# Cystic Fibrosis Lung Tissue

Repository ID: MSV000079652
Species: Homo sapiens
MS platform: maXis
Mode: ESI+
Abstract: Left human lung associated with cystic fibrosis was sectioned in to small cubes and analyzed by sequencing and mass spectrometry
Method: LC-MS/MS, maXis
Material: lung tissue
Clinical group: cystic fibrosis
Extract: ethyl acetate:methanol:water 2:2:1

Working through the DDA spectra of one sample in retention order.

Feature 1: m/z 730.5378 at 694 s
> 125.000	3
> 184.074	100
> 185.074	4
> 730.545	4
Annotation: Lipid: PC 32:2 (C40H76NO8P, [M+H]+). Sum composition; the individual chains are not resolved.

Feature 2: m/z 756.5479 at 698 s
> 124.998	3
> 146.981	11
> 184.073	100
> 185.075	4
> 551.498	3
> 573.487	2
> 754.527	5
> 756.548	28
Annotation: C42H79NO8P+; most likely C42H78NO8P as [M+H]+. No structure assigned. Class: Glycerophospholipids.

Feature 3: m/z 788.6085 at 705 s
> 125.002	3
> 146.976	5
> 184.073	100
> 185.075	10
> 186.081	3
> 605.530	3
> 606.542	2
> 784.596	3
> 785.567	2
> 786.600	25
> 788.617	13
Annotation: C44H87NO8P+; most likely C44H86NO8P as [M+H]+. No structure assigned. Class: Glycerophospholipids.

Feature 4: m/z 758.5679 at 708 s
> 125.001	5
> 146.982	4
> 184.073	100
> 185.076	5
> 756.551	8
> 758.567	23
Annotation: Lipid PC 34:2 (C42H80NO8P, [M+H]+); chains and positions are not fixed.

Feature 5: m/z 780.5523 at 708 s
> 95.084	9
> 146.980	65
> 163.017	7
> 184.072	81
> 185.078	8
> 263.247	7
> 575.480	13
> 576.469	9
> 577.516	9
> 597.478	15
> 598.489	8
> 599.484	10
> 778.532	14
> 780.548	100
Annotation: The ion is C42H80NNaO8P+. Class: Glycerophospholipids. This ion alone may not settle the call.
Peaks: 780.548 C42H80NNaO8P+ (precursor); 598.489 C33H70NNaO4P+ (C9H10O4 lost); 95.084 C7H11+

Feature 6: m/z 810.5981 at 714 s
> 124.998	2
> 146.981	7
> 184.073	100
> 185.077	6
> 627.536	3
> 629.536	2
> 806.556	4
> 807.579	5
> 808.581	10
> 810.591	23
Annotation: C46H85NO8P+; most likely C46H84NO8P as [M+H]+. No structure assigned. Class: Glycerophospholipids.

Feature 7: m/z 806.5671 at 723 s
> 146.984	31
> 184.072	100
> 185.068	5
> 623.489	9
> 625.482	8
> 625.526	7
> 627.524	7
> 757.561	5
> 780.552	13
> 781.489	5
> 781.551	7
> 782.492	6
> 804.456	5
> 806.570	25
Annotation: C46H81NO8P+; most likely C46H80NO8P as [M+H]+. No structure assigned. Class: Glycerophospholipids.
Peaks: 806.570 C46H81NO8P+ (precursor); 780.552 C44H79NO8P+ (C2H2 lost); 146.984 C4H4O4P+

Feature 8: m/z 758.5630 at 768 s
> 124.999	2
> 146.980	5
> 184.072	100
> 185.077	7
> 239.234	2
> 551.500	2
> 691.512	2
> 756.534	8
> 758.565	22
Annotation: Lipid PC 34:2 (C42H80NO8P, [M+H]+); chains and positions are not fixed.

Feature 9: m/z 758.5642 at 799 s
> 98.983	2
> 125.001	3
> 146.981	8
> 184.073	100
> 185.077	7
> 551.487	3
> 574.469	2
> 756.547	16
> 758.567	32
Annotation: Lipid PC 34:2 (C42H80NO8P, [M+H]+); chains and positions are not fixed.

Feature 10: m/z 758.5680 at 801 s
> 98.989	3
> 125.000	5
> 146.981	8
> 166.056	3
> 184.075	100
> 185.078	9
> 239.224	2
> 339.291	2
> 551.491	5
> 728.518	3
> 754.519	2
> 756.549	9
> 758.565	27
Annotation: Lipid PC 34:2 (C42H80NO8P, [M+H]+); chains and positions are not fixed.
Peaks: 758.565 C42H81NO8P+ (precursor); 125.000 C2H6O4P+

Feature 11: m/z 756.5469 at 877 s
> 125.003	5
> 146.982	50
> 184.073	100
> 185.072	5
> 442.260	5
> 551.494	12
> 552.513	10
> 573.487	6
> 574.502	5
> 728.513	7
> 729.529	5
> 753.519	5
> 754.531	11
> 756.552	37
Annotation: Lipid PC 34:3 (C42H78NO8P, [M+H]+); chains and positions are not fixed.
Peaks: 756.552 C42H79NO8P+ (precursor); 573.487 C37H65O4+ (C5H14NO4P lost); 552.513 C38H66NO+

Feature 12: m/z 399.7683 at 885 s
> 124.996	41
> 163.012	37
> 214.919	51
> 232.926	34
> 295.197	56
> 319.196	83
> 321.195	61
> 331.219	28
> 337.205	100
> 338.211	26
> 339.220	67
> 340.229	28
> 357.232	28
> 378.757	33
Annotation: Not annotated.

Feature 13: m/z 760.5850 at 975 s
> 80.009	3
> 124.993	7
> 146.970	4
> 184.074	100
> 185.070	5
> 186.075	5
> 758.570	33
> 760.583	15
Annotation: Level 3: PC 34:1 | C42H82NO8P | [M+H]+.
Peaks: 760.583 C42H83NO8P+ (precursor); 186.075 C8H12NO4+

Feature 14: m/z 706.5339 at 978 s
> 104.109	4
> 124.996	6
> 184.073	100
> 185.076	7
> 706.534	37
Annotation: C38H77NO8P+; most likely C38H76NO8P as [M+H]+. No structure assigned. Class: Glycerophospholipids.

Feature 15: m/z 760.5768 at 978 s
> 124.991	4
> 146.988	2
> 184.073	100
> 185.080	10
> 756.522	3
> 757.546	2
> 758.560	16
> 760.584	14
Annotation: C42H83NO8P+; most likely C42H82NO8P as [M+H]+. No structure assigned. Class: Glycerophospholipids.
Peaks: 760.584 C42H83NO8P+ (precursor); 185.080 C9H13O4+

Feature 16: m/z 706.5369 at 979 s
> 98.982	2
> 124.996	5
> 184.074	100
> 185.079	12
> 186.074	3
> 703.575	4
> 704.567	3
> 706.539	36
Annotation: PC 30:0, C38H76NO8P, [M+H]+; phosphatidylcholine by its class-specific fragments.

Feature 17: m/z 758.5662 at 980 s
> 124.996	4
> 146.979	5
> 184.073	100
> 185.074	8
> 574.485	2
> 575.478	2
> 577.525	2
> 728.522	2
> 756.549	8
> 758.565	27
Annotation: Lipid PC 34:2 (C42H80NO8P, [M+H]+); chains and positions are not fixed.

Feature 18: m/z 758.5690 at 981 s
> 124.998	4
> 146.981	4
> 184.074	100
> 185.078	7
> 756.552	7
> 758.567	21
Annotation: Lipid PC 34:2 (C42H80NO8P, [M+H]+); chains and positions are not fixed.

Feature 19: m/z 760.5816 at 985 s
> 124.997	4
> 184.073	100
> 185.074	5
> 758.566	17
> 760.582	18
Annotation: phosphatidylcholine; PC 34:1; C42H82NO8P; [M+H]+.

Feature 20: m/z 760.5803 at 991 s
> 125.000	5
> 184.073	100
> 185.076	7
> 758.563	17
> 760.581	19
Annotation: PC 34:1, C42H82NO8P, [M+H]+; phosphatidylcholine by its class-specific fragments.
Peaks: 760.581 C42H83NO8P+ (precursor); 125.000 C2H6O4P+

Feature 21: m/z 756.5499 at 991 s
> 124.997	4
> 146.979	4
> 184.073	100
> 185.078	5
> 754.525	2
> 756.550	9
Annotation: C42H79NO8P+; most likely C42H78NO8P as [M+H]+. No structure assigned. Class: Glycerophospholipids.

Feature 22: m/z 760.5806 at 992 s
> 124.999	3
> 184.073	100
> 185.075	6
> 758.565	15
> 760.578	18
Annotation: Lipid: PC 34:1 (C42H82NO8P, [M+H]+).

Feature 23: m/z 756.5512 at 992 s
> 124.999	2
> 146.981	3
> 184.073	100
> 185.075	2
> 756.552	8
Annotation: C42H79NO8P+; most likely C42H78NO8P as [M+H]+. No structure assigned. Class: Glycerophospholipids.

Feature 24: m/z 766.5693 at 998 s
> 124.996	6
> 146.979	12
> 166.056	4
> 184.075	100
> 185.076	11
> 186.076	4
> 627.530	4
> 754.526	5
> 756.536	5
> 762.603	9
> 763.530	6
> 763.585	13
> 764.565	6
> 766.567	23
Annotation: The ion is C44H81NO7P+. Class: Glycerophospholipids.
Peaks: 766.567 C44H81NO7P+ (precursor); 627.530 C41H71O4+ (C3H10NO3P lost); 186.076 C8H12NO4+

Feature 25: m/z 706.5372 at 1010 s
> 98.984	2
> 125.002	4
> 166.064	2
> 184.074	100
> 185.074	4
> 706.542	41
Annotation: Fragments are those of a phosphatidylcholine. Mass fits PC 30:0, C38H76NO8P, as [M+H]+. Sum composition; the individual chains are not resolved.

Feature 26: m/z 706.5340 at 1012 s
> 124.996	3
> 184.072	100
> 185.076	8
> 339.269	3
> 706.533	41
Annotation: [M+H]+ of PC 30:0, C38H76NO8P (rule-based lipid annotation).

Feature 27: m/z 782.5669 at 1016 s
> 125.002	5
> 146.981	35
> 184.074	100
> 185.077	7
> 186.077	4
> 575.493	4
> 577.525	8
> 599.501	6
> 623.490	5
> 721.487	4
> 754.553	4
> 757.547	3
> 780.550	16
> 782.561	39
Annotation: The ion is C42H82NNaO8P+. Class: Glycerophospholipids.
Peaks: 782.561 C42H82NNaO8P+ (precursor); 146.981 C2H5NaO4P+

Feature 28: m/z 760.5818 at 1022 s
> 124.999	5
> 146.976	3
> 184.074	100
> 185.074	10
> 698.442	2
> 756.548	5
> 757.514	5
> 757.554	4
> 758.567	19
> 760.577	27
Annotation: C42H83NO8P+; most likely C42H82NO8P as [M+H]+. No structure assigned. Class: Glycerophospholipids.
Peaks: 760.577 C42H83NO8P+ (precursor); 124.999 C2H6O4P+

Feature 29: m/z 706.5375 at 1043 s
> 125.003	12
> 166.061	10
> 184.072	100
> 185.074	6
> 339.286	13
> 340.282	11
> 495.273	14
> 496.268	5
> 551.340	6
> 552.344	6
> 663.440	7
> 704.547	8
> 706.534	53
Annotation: phosphatidylcholine; PC 30:0; C38H76NO8P; [M+H]+.
Peaks: 706.534 C38H77NO8P+ (precursor); 340.282 C20H38NO3+

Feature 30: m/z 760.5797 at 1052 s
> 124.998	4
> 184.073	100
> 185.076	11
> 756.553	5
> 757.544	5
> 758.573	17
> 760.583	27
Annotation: Fragments are those of a phosphatidylcholine. Mass fits PC 34:1, C42H82NO8P, as [M+H]+.

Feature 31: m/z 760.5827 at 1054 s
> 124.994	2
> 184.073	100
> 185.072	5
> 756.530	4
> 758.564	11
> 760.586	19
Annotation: PC 34:1, C42H82NO8P, [M+H]+; phosphatidylcholine by its class-specific fragments.
